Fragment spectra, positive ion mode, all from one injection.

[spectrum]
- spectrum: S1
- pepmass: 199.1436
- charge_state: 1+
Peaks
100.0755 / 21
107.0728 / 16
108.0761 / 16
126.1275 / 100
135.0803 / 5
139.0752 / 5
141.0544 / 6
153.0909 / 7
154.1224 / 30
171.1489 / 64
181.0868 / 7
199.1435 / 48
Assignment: The ion is C10H19N2O2+. RT = 2.0 min.
Chance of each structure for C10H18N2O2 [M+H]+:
- 3,6-Diisopropylpiperazine-2,5-dione, CC(C)C1NC(=O)C(C(C)C)NC1=O 0.39
- 3-ethyl-3-methyl-6-propan-2-ylpiperazine-2,5-dione, CCC1(C)NC(=O)C(C(C)C)NC1=O 0.04
- 3-propan-2-yl-6-propylpiperazine-2,5-dione, CCCC1NC(=O)C(C(C)C)NC1=O 0.03
- other 0.54

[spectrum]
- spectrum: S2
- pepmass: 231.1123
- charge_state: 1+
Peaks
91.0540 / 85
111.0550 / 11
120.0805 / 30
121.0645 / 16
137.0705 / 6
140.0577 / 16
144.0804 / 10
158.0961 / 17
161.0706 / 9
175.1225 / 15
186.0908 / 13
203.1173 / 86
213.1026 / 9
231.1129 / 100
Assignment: The ion is C13H15N2O2+. RT = 2.2 min

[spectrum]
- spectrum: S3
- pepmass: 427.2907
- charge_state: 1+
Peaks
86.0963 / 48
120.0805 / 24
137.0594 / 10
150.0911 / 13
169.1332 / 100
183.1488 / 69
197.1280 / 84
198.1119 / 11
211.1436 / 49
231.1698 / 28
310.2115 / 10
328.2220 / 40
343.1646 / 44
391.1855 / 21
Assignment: C21H39N4O5+; most likely C21H38N4O5 as [M+H]+. No structure assigned. RT = 2.2 min

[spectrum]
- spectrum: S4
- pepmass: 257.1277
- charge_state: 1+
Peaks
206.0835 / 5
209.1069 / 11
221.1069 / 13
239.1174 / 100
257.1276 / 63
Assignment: The ion is C15H17N2O2+. Class: Harmala alkaloids. RT = 2.0 min

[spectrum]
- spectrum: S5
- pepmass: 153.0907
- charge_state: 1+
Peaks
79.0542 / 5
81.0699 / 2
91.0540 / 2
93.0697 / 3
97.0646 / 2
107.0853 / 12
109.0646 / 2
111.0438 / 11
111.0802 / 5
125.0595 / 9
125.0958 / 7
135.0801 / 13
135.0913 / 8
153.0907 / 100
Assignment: The ion is C9H13O2+. RT = 2.3 min

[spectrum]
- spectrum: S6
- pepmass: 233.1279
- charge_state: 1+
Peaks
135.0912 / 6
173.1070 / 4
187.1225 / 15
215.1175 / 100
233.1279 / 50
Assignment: The ion is C13H17N2O2+. RT = 2.4 min

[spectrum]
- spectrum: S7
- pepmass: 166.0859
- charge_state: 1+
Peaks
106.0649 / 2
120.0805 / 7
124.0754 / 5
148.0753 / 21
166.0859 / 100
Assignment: The ion is C9H12NO2+. RT = 2.1 min

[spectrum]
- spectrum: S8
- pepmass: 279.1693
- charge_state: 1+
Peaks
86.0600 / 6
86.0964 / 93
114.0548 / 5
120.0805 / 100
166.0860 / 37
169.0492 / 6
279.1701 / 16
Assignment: Level 3: C15H22N2O3 | [M+H]+ | H-Leu-Phe-OH or isomer | C(N)(CC(C)C)C(=O)NC(Cc1ccccc1)C(=O)O. Belongs to Carboxylic acids and derivatives. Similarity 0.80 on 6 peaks. RT = 2.1 min

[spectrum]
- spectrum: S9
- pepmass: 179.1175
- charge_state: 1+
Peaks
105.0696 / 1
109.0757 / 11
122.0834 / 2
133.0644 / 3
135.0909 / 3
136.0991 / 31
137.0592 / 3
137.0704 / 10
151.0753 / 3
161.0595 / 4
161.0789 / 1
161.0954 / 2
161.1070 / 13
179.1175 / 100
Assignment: The ion is C10H15N2O+. RT = 2.4 min

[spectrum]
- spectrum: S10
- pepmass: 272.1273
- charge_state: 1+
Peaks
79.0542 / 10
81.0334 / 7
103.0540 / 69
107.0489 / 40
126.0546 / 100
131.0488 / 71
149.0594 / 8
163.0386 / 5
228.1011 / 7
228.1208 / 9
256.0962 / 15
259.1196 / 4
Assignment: C16H18NO3+; most likely C16H17NO3 as [M+H]+. No structure assigned. RT = 2.1 min

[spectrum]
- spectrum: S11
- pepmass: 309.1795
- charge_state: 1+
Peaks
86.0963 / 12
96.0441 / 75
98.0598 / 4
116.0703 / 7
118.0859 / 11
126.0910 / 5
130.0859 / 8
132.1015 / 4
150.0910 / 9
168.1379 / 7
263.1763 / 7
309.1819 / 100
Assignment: Ion formula probably C16H25N2O4+. RT = 2.4 min

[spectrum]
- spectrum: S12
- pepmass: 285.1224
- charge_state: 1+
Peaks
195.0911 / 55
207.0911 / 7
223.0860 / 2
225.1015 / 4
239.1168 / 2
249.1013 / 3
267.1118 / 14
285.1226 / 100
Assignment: C16H17N2O3+; most likely C16H16N2O3 as [M+H]+. No structure assigned. RT = 2.1 min.
Chance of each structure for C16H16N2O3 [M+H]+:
- 5-(9H-pyrido[3,4-b]indol-1-yl)pent-4-ene-1,2,3-triol, OCC(O)C(O)C=Cc1nccc2c1[nH]c1ccccc12 0.34
- 4-benzo[g]quinoxalin-3-ylbutane-1,2,3-triol, OCC(O)C(O)Cc1cnc2cc3ccccc3cc2n1 0.20
- other 0.46

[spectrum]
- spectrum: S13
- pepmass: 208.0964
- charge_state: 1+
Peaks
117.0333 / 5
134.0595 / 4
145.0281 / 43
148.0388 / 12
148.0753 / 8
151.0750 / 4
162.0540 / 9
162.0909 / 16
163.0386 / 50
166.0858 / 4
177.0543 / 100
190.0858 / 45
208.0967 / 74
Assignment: C11H14NO3+; most likely C11H13NO3 as [M+H]+. No structure assigned. Class: Cinnamic acids and derivatives. RT = 2.0 min.
Chance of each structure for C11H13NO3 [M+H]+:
- 3-(4-hydroxy-3-methoxyphenyl)-N-methylprop-2-enamide, CNC(=O)C=Cc1ccc(O)c(OC)c1 0.12
- other 0.88

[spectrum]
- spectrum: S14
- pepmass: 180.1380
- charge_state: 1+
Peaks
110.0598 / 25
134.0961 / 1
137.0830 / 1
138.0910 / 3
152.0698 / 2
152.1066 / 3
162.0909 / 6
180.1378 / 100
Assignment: The ion is C11H18NO+. Class: Organonitrogen compounds. RT = 2.0 min

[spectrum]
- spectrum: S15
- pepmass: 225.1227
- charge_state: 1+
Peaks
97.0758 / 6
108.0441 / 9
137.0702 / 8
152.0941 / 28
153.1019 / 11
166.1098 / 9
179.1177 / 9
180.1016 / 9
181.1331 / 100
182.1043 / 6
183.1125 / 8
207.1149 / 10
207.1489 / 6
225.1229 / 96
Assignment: The ion is C11H17N2O3+. RT = 2.4 min

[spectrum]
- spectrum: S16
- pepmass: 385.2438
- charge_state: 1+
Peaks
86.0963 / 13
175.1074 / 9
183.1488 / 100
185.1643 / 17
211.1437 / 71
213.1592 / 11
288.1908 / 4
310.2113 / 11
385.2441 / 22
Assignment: C18H33N4O5+; most likely C18H32N4O5 as [M+H]+. No structure assigned. Class: Polypeptides. RT = 2.2 min.
Chance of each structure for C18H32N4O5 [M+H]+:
- CCC(C)C(NC(=O)C1CCCN1)C(=O)NC(C(=O)NCC(=O)O)C(C)C (in silico) 0.08
- CC(C)CC(NC(=O)C1CCCN1)C(=O)NC(C(=O)NCC(=O)O)C(C)C (in silico) 0.07
- other 0.85

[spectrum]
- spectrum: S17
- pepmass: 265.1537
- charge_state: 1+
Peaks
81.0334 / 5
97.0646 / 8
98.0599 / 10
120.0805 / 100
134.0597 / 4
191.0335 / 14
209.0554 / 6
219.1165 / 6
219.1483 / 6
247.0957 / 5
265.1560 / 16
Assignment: C14H21N2O3+; most likely C14H20N2O3 as [M+H]+. No structure assigned. Class: Carboxylic acids and derivatives. RT = 2.3 min.
Chance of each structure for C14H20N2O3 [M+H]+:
- Phenylalanylvaline, CC(C)C(NC(=O)C(N)Cc1ccccc1)C(=O)O 0.21
- other 0.79

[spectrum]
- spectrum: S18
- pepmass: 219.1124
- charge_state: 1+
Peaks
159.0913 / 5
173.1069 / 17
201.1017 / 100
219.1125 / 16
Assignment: C12H15N2O2+; most likely C12H14N2O2 as [M+H]+. No structure assigned. RT = 2.2 min

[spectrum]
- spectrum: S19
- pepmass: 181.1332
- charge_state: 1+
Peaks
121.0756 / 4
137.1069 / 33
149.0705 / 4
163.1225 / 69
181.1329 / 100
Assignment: C10H17N2O+; most likely C10H16N2O as [M+H]+. No structure assigned. RT = 2.1 min

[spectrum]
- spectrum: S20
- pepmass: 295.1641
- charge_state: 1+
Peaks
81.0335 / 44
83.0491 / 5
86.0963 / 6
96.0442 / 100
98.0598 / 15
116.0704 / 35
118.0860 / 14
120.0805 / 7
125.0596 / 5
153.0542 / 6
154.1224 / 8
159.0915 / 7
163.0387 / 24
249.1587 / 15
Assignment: Not annotated. RT = 2.1 min

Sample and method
MS platform: Q Exactive
Sample metadata: material: coffee stain extract; extract: methanol-water (1:1); run type: standard; method: C18 reverse phase, ESI positive, Q Exactive
Project: phase2 1000 teeth
Tags: Teeth, Stains
